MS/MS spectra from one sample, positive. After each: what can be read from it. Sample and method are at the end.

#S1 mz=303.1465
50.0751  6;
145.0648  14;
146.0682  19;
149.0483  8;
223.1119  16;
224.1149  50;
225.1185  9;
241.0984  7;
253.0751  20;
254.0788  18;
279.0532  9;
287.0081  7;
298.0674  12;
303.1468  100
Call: No confident match or formula. Retention 6.7 min.

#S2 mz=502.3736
57.0704  26 = C4H9+;
71.0858  48 = C5H11+;
85.1013  29 = C6H13+;
89.0598  100;
121.0646  46 = C8H9O+;
133.0862  49;
165.0910  31 = C10H13O2+;
177.1127  12;
202.2565  8;
209.1171  8 = C12H17O3+;
247.2062  18 = C17H27O+;
291.2311  24;
359.2069  23 = C18H31O7+;
485.3461  8 = C27H49O7+
Call: The ion is C27H52NO7+. Estimated probability 1.00. Retention 6.8 min.

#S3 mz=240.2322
55.0547  4;
57.0704  3;
83.0856  6 = C6H11+;
88.0757  10 = C4H10NO+;
91.8677  2;
102.0914  3;
158.1540  100 = C9H20NO+;
159.1574  3;
179.8235  3;
240.2322  84 = precursor
Call: The ion is C15H30NO+. Estimated probability 1.00. Retention 6.3 min.

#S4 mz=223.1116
91.0542  14 = C7H7+;
103.0542  39 = C8H7+;
115.0540  12 = C9H7+;
117.0700  50 = C9H9+;
129.0703  9 = C10H9+;
145.0646  100 = C10H9O+;
149.0232  13;
165.0692  8 = C13H9+;
180.0933  11 = C14H12+•;
194.0741  7;
195.0822  8;
208.0881  12 = C15H12O+•;
218.9711  6;
223.1119  78 = precursor
Call: The ion is C16H15O+. Estimated probability 0.99. Retention 6.6 min.

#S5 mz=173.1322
68.0010  3;
99.0030  5;
100.0244  8;
108.0406  4;
109.1146  4;
122.0190  17;
131.0854  100 = C10H11+;
132.0885  7;
150.0140  24;
173.1322  87 = precursor
Call: The ion is C13H17+. Possibly formed in the source. Estimated probability 0.93. Retention 6.6 min.

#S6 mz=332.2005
83.0858  7 = C6H11+;
91.0541  8 = C7H7+;
113.1545  5;
134.0608  8 = C8H8NO+;
205.1012  15 = C16H13+;
215.0849  28 = C17H11+;
233.0954  17 = C17H13O+;
250.1222  97 = C17H16NO+;
251.1252  8;
255.2606  6;
332.1999  100 = precursor
Call: The ion is C23H26NO+. Estimated probability 0.99. Retention 6.5 min.

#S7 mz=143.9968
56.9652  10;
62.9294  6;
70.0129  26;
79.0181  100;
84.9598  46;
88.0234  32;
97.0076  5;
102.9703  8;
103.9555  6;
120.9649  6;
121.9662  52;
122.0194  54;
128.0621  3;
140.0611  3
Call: Not annotated. Retention 7.0 min.

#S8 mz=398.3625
57.0705  6 = C4H9+;
58.0353  5;
64.9777  26;
64.9811  7;
81.0699  7 = C6H9+;
83.0858  12 = C6H11+;
91.8653  8;
100.1119  100 = C6H14N+;
194.9354  20;
262.9226  14;
362.3407  12 = C24H44NO+;
380.3512  18 = C24H46NO2+
Call: The ion is C24H48NO3+. Estimated probability 0.99. Retention 6.7 min.

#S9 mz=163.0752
72.9374  8;
90.9477  4;
100.0243  5;
105.0334  100 = C7H5O+;
106.0367  4;
113.9636  23;
131.9741  9;
163.0751  20 = precursor
Call: The ion is C10H11O2+. Estimated probability 0.92. Retention 6.5 min.
Candidates, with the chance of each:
  Benzoylacetone, CC(=O)CC(=O)c1ccccc1 as [M+H]+ (0.30)
  Allyl benzoate, C=CCOC(=O)c1ccccc1 as [M+H]+ (0.06)
  2-hydroxypropyl benzoate, CC(O)COC(=O)c1ccccc1 as [M+H-H2O]+ (0.05)
  3-hydroxypropyl benzoate, O=C(OCCCO)c1ccccc1 as [M+H-H2O]+ (0.03)
  not listed (0.56)

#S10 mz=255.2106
83.0856  10 = C6H11+;
97.1012  6 = C7H13+;
109.1012  7 = C8H13+;
117.0699  8 = C9H9+;
131.0855  16 = C10H11+;
133.1009  10 = C10H13+;
143.0858  12 = C11H11+;
159.1166  28 = C12H15+;
171.1171  9 = C13H15+;
173.1326  100 = C13H17+;
174.1364  7;
185.1320  34 = C14H17+;
199.1480  14 = C15H19+;
255.2107  28 = precursor
Call: The ion is C19H27+. Estimated probability 1.00. Retention 6.9 min.
Candidates, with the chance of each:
  18-Norabieta-8,11,13-trien-4-ol, CC(C)c1ccc2c(c1)CCC1C(C)(O)CCCC21C as [M+H-H2O]+ (0.38)
  C=C1CCCC2(C)c3ccc(C(C)C)cc3CCC12 as [M+H]+ (0.17)
  CC1=CCC2(C)c3ccc(C(C)C)cc3CCC2C1 as [M+H]+ (0.04)
  not listed (0.41)

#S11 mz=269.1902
61.0027  5;
63.9977  5;
69.0700  6 = C5H9+;
88.9688  5;
159.9761  5;
165.1624  6;
171.0804  61 = C12H11O+;
213.1272  100 = C15H17O+;
214.1292  6;
226.1355  10;
227.1427  64 = C16H19O+;
228.1465  6;
269.1901  77 = precursor
Call: The ion is C19H25O+. Estimated probability 1.00. Retention 6.9 min.

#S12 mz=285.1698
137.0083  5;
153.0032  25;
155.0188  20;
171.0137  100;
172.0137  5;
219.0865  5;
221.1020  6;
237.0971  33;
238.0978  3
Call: Not annotated. Retention 6.6 min.

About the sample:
Species: Marinobacter
Mass spectrometer: Q Exactive
Preparation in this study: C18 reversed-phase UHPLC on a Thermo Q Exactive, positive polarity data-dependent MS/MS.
Data set: Bacterial inhibitory zone exp 20190118
Tags: bacteria
Repository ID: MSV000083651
